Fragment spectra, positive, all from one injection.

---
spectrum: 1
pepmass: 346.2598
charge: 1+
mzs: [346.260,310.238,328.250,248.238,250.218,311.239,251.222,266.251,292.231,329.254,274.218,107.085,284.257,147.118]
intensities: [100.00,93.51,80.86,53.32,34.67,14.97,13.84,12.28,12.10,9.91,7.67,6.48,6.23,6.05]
annotation: ["C18H36NO5+ (precursor)","C18H32NO3+ (2 H2O lost)","C18H34NO4+ (H2O lost)","C17H30N+ (CH6O5 lost)","C16H28NO+ (C2H8O4 lost)",null,null,"C17H32NO+ (CH4O4 lost)","C18H30NO2+ (3 H2O lost)",null,"C18H28NO+ (H8O4 lost)","C8H11+",null,"C11H15+ (C7H21NO5 lost)"]
Likely formula C18H35NO5 ([M+H]+, ion C18H36NO5+). Likely class: Fatty Acyls. (p = 0.98). Eluted at 192 s.
Structure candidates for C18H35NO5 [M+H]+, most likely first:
- CC1NC(CCC(O)CCCCCCC(O)CC(=O)O)CCC1O 0.37
- CC1NC(CCCC(O)CCCCCC(O)CC(=O)O)CCC1O (in silico) 0.06
- not listed 0.57

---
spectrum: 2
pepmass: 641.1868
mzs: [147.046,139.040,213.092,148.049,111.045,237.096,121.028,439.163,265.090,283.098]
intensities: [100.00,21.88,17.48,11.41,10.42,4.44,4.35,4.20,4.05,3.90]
No confident match or formula. Eluted at 206 s.

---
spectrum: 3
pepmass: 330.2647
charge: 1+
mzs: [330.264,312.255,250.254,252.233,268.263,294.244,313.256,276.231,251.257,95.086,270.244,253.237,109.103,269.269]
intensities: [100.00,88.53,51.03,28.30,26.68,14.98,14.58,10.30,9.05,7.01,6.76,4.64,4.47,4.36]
annotation: ["C18H36NO4+ (precursor)","C18H34NO3+ (H2O lost)","C17H32N+ (CH4O4 lost)","C16H30NO+ (C2H6O3 lost)",null,"C18H32NO2+ (2 H2O lost)",null,null,null,"C7H11+","C16H32NO2+ (C2H4O2 lost)",null,"C8H13+",null]
Likely formula C18H35NO4 ([M+H]+, ion C18H36NO4+). (p = 0.98). Eluted at 243 s.
Structure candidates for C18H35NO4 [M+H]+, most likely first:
- CC1NC(CCCCCCCCCC(O)CC(=O)O)CCC1O 0.17
- CC(O)C1CCC(CCCCCCCCCC(O)CC(=O)O)N1 0.03
- not listed 0.80

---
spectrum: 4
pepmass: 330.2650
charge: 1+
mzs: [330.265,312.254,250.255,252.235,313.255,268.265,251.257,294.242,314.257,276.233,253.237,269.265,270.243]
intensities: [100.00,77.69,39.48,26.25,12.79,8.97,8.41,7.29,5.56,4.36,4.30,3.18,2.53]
annotation: ["C18H36NO4+ (precursor)","C18H34NO3+ (H2O lost)","C17H32N+ (CH4O4 lost)","C16H30NO+ (C2H6O3 lost)",null,"C17H34NO+ (CH2O3 lost)",null,null,null,"C18H30NO+ (3 H2O lost)",null,null,null]
Likely formula C18H35NO4 ([M+H]+, ion C18H36NO4+). (p = 0.98). Eluted at 245 s.
Structure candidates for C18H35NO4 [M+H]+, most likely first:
- CC1NC(CCCCCCCCCC(O)CC(=O)O)CCC1O 0.18
- CC(O)C1CCC(CCCCCCCCCC(O)CC(=O)O)N1 0.03
- not listed 0.79

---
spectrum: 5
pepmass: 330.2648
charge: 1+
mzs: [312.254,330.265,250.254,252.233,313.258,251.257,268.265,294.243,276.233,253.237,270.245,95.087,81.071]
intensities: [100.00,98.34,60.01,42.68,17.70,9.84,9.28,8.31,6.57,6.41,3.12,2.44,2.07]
annotation: ["C18H34NO3+ (H2O lost)","C18H36NO4+ (precursor)","C17H32N+ (CH4O4 lost)","C16H30NO+ (C2H6O3 lost)",null,null,"C17H34NO+ (CH2O3 lost)","C18H32NO2+ (2 H2O lost)","C18H30NO+ (3 H2O lost)",null,null,null,null]
Likely formula C18H35NO4 ([M+H]+, ion C18H36NO4+). (p = 0.99). Eluted at 246 s.
Structure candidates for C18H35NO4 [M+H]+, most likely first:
- CC1NC(CCCCCCCCCC(O)CC(=O)O)CCC1O 0.18
- CC(O)C1CCC(CCCCCCCCCC(O)CC(=O)O)N1 0.03
- not listed 0.79

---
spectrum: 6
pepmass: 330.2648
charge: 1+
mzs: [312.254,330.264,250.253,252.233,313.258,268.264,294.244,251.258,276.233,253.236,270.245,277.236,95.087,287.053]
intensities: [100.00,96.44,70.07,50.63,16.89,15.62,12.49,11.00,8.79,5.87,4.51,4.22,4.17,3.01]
annotation: ["C18H34NO3+ (H2O lost)","C18H36NO4+ (precursor)","C17H32N+ (CH4O4 lost)","C16H30NO+ (C2H6O3 lost)",null,"C17H34NO+ (CH2O3 lost)","C18H32NO2+ (2 H2O lost)",null,"C18H30NO+ (3 H2O lost)",null,"C16H32NO2+ (C2H4O2 lost)",null,"C7H11+",null]
Ion formula C18H36NO4+; adduct and structure open. (p = 1.00). Eluted at 248 s.

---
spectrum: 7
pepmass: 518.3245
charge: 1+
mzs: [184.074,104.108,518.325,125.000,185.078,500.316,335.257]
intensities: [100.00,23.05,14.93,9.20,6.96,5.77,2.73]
annotation: ["C5H15NO4P+","C5H14NO+","C26H49NO7P+ (precursor)","C2H6O4P+",null,"C26H47NO6P+ (H2O lost)",null]
lysophosphatidylcholine; LPC 18:3; C26H48NO7P; [M+H]+. Eluted at 391 s.

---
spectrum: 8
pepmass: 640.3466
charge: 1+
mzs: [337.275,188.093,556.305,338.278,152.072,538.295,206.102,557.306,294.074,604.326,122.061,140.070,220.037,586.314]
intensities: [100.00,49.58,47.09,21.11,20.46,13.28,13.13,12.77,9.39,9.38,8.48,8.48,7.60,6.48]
annotation: ["C21H37O3+","C8H14NO4+","C28H47NO8P+ (CH8O4 lost)",null,"C8H10NO2+","C28H45NO7P+ (CH10O5 lost)","C8H16NO5+",null,"C10H17NO7P+","C29H51NO10P+ (2 H2O lost)","C7H8NO+",null,"C7H11NO5P+",null]
Likely formula C29H54NO12P ([M+H]+, ion C29H55NO12P+). Likely class: Glycerophospholipids. (p = 0.98). Eluted at 396 s.
Structure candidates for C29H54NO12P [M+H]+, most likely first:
- CCCCCC=CCC=CCCCCCCCC(=O)OCC(O)COP(=O)(O)OCCNCC1(O)OCC(O)C(O)C1O 0.44
- CCCCCC=CCC=CCCCCCCCC(=O)OC(CO)COP(=O)(O)OCCNCC1(O)OCC(O)C(O)C1O 0.27
- Hexosyl LPE 18:2, CCCCCC=CCC=CCCCCCCCC(=O)OC(CO)COP(=O)(O)OCCNC1OC(CO)C(O)C(O)C1O 0.06
- not listed 0.23

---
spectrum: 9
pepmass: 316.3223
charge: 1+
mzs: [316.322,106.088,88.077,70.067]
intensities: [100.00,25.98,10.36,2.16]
Ion formula C19H42NO2+; adduct and structure open. (p = 1.00). Eluted at 400 s.

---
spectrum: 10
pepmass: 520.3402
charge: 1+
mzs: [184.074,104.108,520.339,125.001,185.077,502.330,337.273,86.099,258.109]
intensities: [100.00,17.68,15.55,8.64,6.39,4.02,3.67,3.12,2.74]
annotation: ["C5H15NO4P+","C5H14NO+","C26H51NO7P+ (precursor)","C2H6O4P+",null,"C26H49NO6P+ (H2O lost)",null,null,null]
lysophosphatidylcholine; LPC 18:2; C26H50NO7P; [M+H]+. Eluted at 410 s.

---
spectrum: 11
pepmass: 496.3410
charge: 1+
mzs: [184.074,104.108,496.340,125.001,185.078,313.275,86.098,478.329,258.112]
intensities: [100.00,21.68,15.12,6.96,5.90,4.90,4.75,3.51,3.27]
annotation: ["C5H15NO4P+","C5H14NO+","C24H51NO7P+ (precursor)","C2H6O4P+",null,"C19H37O3+ (C5H14NO4P lost)","C5H12N+",null,null]
LPC 16:0, C24H50NO7P, [M+H]+; lysophosphatidylcholine by its class-specific fragments. Eluted at 422 s.

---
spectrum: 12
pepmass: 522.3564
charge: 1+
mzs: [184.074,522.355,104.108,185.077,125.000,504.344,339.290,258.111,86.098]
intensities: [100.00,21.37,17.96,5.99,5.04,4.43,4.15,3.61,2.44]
annotation: ["C5H15NO4P+","C26H53NO7P+ (precursor)","C5H14NO+",null,"C2H6O4P+",null,"C21H39O3+ (C5H14NO4P lost)",null,null]
Lipid: LPC 18:1 (C26H52NO7P, [M+H]+). The chain is known only by its carbons and double bonds. Eluted at 430 s.

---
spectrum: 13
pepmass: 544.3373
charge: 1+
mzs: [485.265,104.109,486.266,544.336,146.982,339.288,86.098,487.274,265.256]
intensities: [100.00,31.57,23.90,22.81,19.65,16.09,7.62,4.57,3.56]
annotation: ["C23H43NaO7P+ (C3H9N lost)","C5H14NO+",null,"C26H52NNaO7P+ (precursor)","C2H5NaO4P+","C19H40NaO3+","C5H12N+",null,null]
Level 3: C26H52NO7P | [M+Na]+ | LPC 18:1 or isomer. The chain is known only by its carbons and double bonds. Class: lysophosphatidylcholine. Eluted at 432 s.

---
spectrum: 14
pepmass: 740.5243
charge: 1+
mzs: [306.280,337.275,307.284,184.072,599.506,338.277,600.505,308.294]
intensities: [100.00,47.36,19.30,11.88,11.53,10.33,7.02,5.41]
annotation: ["C20H36NO+","C21H37O3+",null,null,"C39H67O4+ (C2H8NO4P lost)",null,"C38H66NO4+ (C3H9O4P lost)",null]
Ion formula C41H75NO8P+; adduct and structure open. Likely class: Glycerophospholipids. (p = 1.00). Eluted at 543 s.

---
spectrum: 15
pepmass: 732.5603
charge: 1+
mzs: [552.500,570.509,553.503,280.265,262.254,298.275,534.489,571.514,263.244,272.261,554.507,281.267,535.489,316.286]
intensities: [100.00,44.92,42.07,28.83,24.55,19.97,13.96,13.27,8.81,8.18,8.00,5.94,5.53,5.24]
annotation: ["C34H66NO4+ (C6H12O6 lost)","C34H68NO5+ (C6H10O5 lost)",null,"C18H34NO+","C18H32N+","C18H36NO2+","C34H64NO3+ (C6H14O7 lost)",null,null,"C16H34NO2+",null,null,null,"C18H38NO3+"]
Likely formula C40H77NO10 ([M+H]+, ion C40H78NO10+). Likely class: Sphingolipids. (p = 0.99). Eluted at 575 s.

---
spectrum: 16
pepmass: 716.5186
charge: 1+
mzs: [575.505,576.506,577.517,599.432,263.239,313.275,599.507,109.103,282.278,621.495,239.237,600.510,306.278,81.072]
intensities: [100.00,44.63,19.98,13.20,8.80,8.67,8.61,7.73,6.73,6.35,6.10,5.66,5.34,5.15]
annotation: ["C37H67O4+ (C2H8NO4P lost)",null,null,"C33H62NO6P+•","C18H31O+","C19H37O3+",null,"C8H13+",null,null,null,null,null,null]
Likely formula C39H74NO8P ([M+H]+, ion C39H75NO8P+). Likely class: Glycerophospholipids. (p = 0.97). Eluted at 579 s.

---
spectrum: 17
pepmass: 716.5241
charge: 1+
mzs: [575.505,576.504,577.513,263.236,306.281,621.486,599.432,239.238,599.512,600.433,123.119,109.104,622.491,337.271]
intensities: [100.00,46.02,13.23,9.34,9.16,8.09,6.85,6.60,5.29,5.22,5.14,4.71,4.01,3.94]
annotation: ["C37H67O4+ (C2H8NO4P lost)","C36H66NO4+ (C3H9O4P lost)",null,null,"C20H36NO+","C34H70O7P+ (C5H5NO lost)",null,"C16H31O+",null,null,null,null,null,null]
PE 34:2, C39H74NO8P, [M+H]+; phosphatidylethanolamine by its class-specific fragments. Eluted at 580 s.

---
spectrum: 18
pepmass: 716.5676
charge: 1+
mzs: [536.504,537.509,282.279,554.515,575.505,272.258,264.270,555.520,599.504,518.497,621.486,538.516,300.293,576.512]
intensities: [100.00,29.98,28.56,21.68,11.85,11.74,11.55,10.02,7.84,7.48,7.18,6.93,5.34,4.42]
annotation: ["C34H66NO3+ (C6H12O6 lost)",null,"C18H36NO+","C34H68NO4+ (C6H10O5 lost)","C37H67O4+ (C3H11NO5 lost)",null,"C18H34N+",null,"C39H67O4+ (CH11NO5 lost)","C34H64NO2+ (C6H14O7 lost)",null,null,"C18H38NO2+",null]
Likely formula C40H77NO9 ([M+H]+, ion C40H78NO9+). Likely class: Sphingolipids. (p = 0.97). Eluted at 606 s.

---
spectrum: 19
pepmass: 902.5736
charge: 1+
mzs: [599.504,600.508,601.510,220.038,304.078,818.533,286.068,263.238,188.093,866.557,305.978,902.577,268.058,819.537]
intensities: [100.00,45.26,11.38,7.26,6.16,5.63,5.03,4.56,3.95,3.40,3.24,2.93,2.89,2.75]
annotation: ["C39H67O4+",null,null,"C7H11NO5P+",null,"C46H77NO9P+ (CH8O4 lost)",null,"C18H31O+",null,null,null,"C47H85NO13P+ (precursor)",null,null]
Ion formula C47H85NO13P+; adduct and structure open. Likely class: Glycerophospholipids. (p = 0.98). Eluted at 615 s.

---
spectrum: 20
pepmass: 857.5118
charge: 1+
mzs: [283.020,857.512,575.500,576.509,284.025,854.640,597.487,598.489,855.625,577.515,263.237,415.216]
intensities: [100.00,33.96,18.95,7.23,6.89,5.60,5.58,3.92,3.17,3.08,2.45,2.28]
annotation: ["C6H13NaO9P+","C43H79NaO13P+ (precursor)",null,null,null,null,null,null,null,null,null,null]
Likely formula C43H79O13P ([M+Na]+, ion C43H79NaO13P+). Likely class: Glycerophospholipids. (p = 0.98). Eluted at 616 s.

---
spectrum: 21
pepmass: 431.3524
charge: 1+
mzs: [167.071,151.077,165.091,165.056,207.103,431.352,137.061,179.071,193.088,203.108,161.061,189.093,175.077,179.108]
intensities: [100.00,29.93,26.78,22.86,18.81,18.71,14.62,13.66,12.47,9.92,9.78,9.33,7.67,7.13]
annotation: ["C9H11O3+","C9H11O2+","C10H13O2+","C9H9O3+","C12H15O3+","C28H47O3+ (precursor)","C8H9O2+","C10H11O3+","C11H13O3+","C13H15O2+","C10H9O2+","C12H13O2+","C11H11O2+","C11H15O2+"]
Ion formula probably C28H47O3+. (p = 0.72). Eluted at 637 s.

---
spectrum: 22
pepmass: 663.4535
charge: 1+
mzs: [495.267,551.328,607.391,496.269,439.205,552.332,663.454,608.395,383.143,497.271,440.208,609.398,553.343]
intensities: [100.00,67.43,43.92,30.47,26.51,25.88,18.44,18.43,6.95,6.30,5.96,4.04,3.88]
annotation: ["C30H40O4P+ (C12H24 lost)","C34H48O4P+ (C8H16 lost)","C38H56O4P+ (C4H8 lost)",null,"C26H32O4P+",null,"C42H64O4P+ (precursor)",null,"C22H24O4P+",null,null,null,null]
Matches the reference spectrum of Tris(2,4-di-tert-butylphenyl)phosphate. Formula C42H63O4P, ion [M+H]+, structure c1cc(C(C)(C)C)cc(C(C)(C)C)c1OP(=O)(Oc1ccc(C(C)(C)C)cc1C(C)(C)C)Oc1ccc(C(C)(C)C)cc1C(C)(C)C. Belongs to Organic phosphoric acids and derivatives. Eluted at 707 s.

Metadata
Source given for the study: food metagenome
MS platform: maXis
Material: food and beverage
Method: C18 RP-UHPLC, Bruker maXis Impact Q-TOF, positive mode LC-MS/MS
Extract: ethanol
Project: Global Foodomics dataset 3500
MassIVE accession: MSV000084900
